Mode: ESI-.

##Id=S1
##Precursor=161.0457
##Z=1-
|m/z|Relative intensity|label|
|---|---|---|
|41.0030|14|C2HO-|
|44.9975|3||
|57.0348|100|C3H5O-|
|59.0139|18|C2H3O2-|
|69.0347|6|C4H5O-|
|71.0136|5|C3H3O2-|
|73.0303|3||
|79.0180|2||
|97.0275|10||
|161.0432|7||
Ion formula C6H9O5-; adduct and structure open. RT 1.1 min. Collision energy 30.

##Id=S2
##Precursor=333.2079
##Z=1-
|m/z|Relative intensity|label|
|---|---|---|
|43.0187|100|C2H3O-|
|69.0364|54||
|97.0291|42|C5H5O2-|
|121.0408|47||
|123.0816|47|C8H11O-|
|125.0989|77||
|127.0734|56||
|134.0720|48||
|137.1001|45||
|147.0797|60|C10H11O-|
|151.1110|38|C10H15O-|
|169.0820|55||
|188.1228|40||
|271.2041|39|C19H27O-|
Ion formula C20H29O4-; adduct and structure open. RT 1.1 min. Collision energy 30.

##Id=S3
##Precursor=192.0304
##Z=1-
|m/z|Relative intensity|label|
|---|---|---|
|44.9986|7|CHO2-|
|61.9909|57||
|65.0032|62|C4HO-|
|90.0351|83|C6H4N-|
|118.0304|100|C7H4NO-|
|120.0424|32||
|149.0130|59||
The ion is best explained as C9H6NO4-. RT 1.1 min. Collision energy 30.

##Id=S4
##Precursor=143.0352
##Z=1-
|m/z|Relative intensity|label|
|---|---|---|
|41.0038|77|C2HO-|
|43.0193|100|C2H3O-|
|44.9985|23|CHO2-|
|51.0241|4|C4H3-|
|55.0188|18|C3H3O-|
|57.0351|8|C3H5O-|
|59.0143|36|C2H3O2-|
|67.0193|6|C4H3O-|
|69.0348|15|C4H5O-|
|71.0136|21|C3H3O2-|
|79.0189|10|C5H3O-|
|83.0152|5|C4H3O2-|
|95.0146|6|C5H3O2-|
|97.0302|7|C5H5O2-|
Ion formula C6H7O4-; adduct and structure open. RT 1.1 min. Collision energy 30.

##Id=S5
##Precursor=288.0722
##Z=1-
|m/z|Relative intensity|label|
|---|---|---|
|43.0190|23|C2H3O-|
|45.0348|100|C2H5O-|
|54.0336|3||
|55.0404|3||
|89.0250|31|C3H5O3-|
|97.0311|6||
|99.0268|4||
|117.0200|19|C4H5O4-|
|125.0254|3||
|126.0194|2||
Ion formula probably C11H14NO8-. RT 1.2 min. Collision energy 30.

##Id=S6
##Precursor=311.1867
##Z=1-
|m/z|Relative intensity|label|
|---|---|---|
|223.2060|2||
|249.1840|8|C16H25O2-|
|267.1957|100|C16H27O3-|
|275.1683|9||
|293.1749|24|C17H25O4-|
Ion C17H27O5-, likely [M-H]- of C17H28O5; structure open. RT 1.2 min. Collision energy 30.
Possible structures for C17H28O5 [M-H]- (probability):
  11-(2-hydroxy-3,4-dimethyl-5-oxofuran-2-yl)undecanoic acid, CC1=C(C)C(O)(CCCCCCCCCCC(=O)O)OC1=O (35%)
  none of these (65%)

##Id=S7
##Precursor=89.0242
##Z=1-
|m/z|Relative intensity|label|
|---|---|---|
|41.0043|21|C2HO-|
|43.0200|100|C2H3O-|
|45.0351|13|C2H5O-|
Ion formula C3H5O3-; adduct and structure open. Likely class: Hydroxy acids and derivatives. RT 1.2 min. Collision energy 30.

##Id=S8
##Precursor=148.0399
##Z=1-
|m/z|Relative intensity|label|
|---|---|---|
|40.0189|4|C2H2N-|
|41.0054|11||
|41.9995|11|CNO-|
|52.0201|3||
|66.0000|15|C3NO-|
|67.0195|100|C4H3O-|
|70.0295|12||
Ion formula probably C8H6NO2-. RT 1.2 min. Collision energy 30.

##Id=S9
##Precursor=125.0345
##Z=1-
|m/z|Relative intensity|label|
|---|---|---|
|41.9997|100|CNO-|
Ion formula C5H5N2O2-; adduct and structure open. RT 1.2 min. Collision energy 30.
Possible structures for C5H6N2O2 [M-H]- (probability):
  Thymine, Cc1cnc(O)nc1O (21%)
  none of these (79%)

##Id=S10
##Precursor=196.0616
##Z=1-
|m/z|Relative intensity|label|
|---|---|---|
|40.0197|63|C2H2N-|
|59.0149|13|C2H3O2-|
|67.0194|44|C4H3O-|
|69.0344|34|C4H5O-|
|71.0139|36|C3H3O2-|
|83.0134|8|C4H3O2-|
|85.0303|6|C4H5O2-|
|97.0293|100|C5H5O2-|
|109.0299|6|C6H5O2-|
|111.0448|12|C6H7O2-|
|124.0401|31|C6H6NO2-|
|125.0244|6|C6H5O3-|
|139.0397|7|C7H7O3-|
|148.0416|45|C8H6NO2-|
Ion formula C9H10NO4-; adduct and structure open. RT 1.2 min. Collision energy 30.

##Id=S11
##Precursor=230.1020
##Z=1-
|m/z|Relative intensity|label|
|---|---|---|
|41.0037|5|C2HO-|
|41.9992|5|CNO-|
|43.0193|23|C2H3O-|
|45.0364|29||
|59.0142|28|C2H3O2-|
|66.0397|9||
|69.0351|6|C4H5O-|
|71.0143|44|C3H3O2-|
|82.0652|100|C5H8N-|
|84.0814|14|C5H10N-|
|97.0271|23||
|113.0268|17||
|154.0529|14||
|157.0500|29|C7H9O4-|
Ion C10H16NO5-, likely [M-H]- of C10H17NO5; structure open. Likely class: Carboxylic acids and derivatives. RT 1.3 min. Collision energy 30.
Possible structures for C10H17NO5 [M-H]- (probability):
  CCOC(=O)C(=O)NC(CC(C)C)C(=O)O (in silico) (19%)
  none of these (81%)

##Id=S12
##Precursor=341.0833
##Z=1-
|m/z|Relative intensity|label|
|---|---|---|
|45.0367|2||
|95.9350|3||
|96.9440|2||
|115.0511|2|C4H7N2O2-|
|124.0392|2|C6H6NO2-|
|139.9817|4||
|146.0826|16|C6H12NO3-|
|153.0263|2||
|154.0503|3|C7H8NO3-|
|208.0630|2||
|211.0225|4|C5H11N2O3S2-|
|239.0174|5|C6H11N2O4S2-|
|278.9799|3||
|341.0824|100|C11H21N2O6S2- precursor|
Ion C11H21N2O6S2-, likely [M-H]- of C11H22N2O6S2; structure open. Likely class: Carboxylic acids and derivatives. RT 1.3 min. Collision energy 30.
Possible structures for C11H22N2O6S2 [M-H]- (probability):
  CC(C)(CO)C(O)C(=O)NCCC(=O)NCCS(=O)(=O)S (in silico) (12%)
  none of these (88%)

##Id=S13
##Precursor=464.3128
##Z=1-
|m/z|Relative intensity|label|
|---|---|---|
|61.9882|2||
|129.0137|1||
|140.0103|4|C2H7NO4P-|
|148.0097|2||
|150.0035|3||
|166.0129|1||
|166.0232|1||
|196.0358|11|C5H11NO5P-|
|196.0573|2||
|228.2049|2||
|254.1019|1||
|267.2699|4|C18H35O-|
|403.2597|5|C21H40O5P-|
|464.3114|100|C23H47NO6P- precursor|
Ion formula C23H47NO6P-; adduct and structure open. RT 1.3 min. Collision energy 30.

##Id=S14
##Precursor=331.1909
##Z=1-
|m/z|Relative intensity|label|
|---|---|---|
|57.0355|12|C3H5O-|
|59.0137|23|C2H3O2-|
|61.9905|12||
|106.0451|10||
|129.0565|38|C6H9O3-|
|137.0982|12|C9H13O-|
|149.0920|23||
|175.1127|20|C12H15O-|
|176.0832|10||
|217.1578|60|C15H21O-|
|217.1666|19||
|241.1532|28||
|259.1766|29||
|269.1894|100|C19H25O-|
Ion formula C20H27O4-; adduct and structure open. RT 1.4 min. Collision energy 30.

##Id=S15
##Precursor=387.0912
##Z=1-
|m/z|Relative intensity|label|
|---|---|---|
|59.0130|34|C2H3O2-|
|72.9923|47|C2HO3-|
|89.0223|19||
|112.0435|32||
|131.0185|34|C5H7O2S-|
|140.0210|47||
|142.9902|89|C4H3N2O2S-|
|154.0737|12||
|180.0272|100||
|207.0770|72|C10H11N2O3-|
|223.0605|45|C11H11O5-|
|226.0687|60||
|255.2404|16||
|259.0874|32||
Ion formula C12H23N2O8S2-; adduct and structure open. Likely class: Carboxylic acids and derivatives. Another ion of the same compound would help confirm this. RT 1.4 min. Collision energy 30.

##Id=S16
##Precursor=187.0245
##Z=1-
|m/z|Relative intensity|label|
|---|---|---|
|69.0352|6|C4H5O-|
|71.0126|5|C3H3O2-|
|87.0070|8|C3H3O3-|
|97.0294|21|C5H5O2-|
|99.0088|100|C4H3O3-|
Ion formula C7H7O6-; adduct and structure open. RT 1.4 min. Collision energy 30.

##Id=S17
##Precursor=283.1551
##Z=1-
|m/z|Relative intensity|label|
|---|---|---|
|41.0043|9|C2HO-|
|61.9882|23||
|65.9987|9||
|75.0088|85|C2H3O3-|
|96.9668|7||
|97.0334|11||
|103.0019|26|C3H3O4-|
|111.0150|12||
|111.0231|4||
|112.0339|20||
|239.1653|100|C14H23O3-|
|247.1275|17||
|247.1395|6||
|265.1478|6||
Ion formula C15H23O5-; adduct and structure open. RT 1.4 min. Collision energy 30.

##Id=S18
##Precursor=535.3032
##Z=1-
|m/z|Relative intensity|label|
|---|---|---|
|152.9943|5|C3H6O5P-|
|227.0337|4||
|248.0617|6||
|251.0530|2||
|253.2133|1||
|275.2031|5|C18H27O2-|
|306.2845|3||
|307.2610|53|C20H35O2-|
|535.3018|100|C26H48O9P- precursor|
Fragments are those of a lysophosphatidylglycerol. Mass fits LPG 20:2, C26H49O9P, as [M-H]-. Double-bond position and branching are not determined. RT 1.5 min. Collision energy 30.

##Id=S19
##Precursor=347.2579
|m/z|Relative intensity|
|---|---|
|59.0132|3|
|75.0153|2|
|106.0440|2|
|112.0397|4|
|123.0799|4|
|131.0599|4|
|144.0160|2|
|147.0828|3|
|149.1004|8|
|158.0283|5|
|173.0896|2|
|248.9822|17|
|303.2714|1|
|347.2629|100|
Not annotated. RT 1.6 min. Collision energy 30.

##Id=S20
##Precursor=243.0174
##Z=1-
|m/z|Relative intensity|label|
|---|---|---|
|61.9904|3||
|79.9566|2||
|96.9601|100|HO4S-|
|97.9686|4||
|143.0054|3||
|243.0189|12|C6H11O8S- precursor|
Ion C6H11O8S-, likely [M-H]- of C6H12O8S; structure open. RT 1.6 min. Collision energy 30.
Possible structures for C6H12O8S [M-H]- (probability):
  CC1OC(OS(=O)(=O)O)C(O)C(O)C1O (12%)
  CC1OC(O)C(O)C(OS(=O)(=O)O)C1O (7%)
  [(2S)-3,4,5-trihydroxyoxan-2-yl]methyl hydrogen sulfate, O=S(=O)(O)OCC1OCC(O)C(O)C1O (6%)
  CC(OS(=O)(=O)O)C(O)C(O)C(O)C=O (5%)
  none of these (70%)

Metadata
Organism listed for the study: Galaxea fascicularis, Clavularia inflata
MS platform: ABI Sciex 6600 TripleTOF
Method: HILIC, negative mode
Treatment: control (27 °C)
Time: 72 h
Material: whole coral holobiont
Run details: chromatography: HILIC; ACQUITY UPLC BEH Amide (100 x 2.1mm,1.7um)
Dataset: Lineage-Specific Thermal Tolerance Mechanisms in Stony and Soft Corals: Insights from Photophysiology and Metabolomics
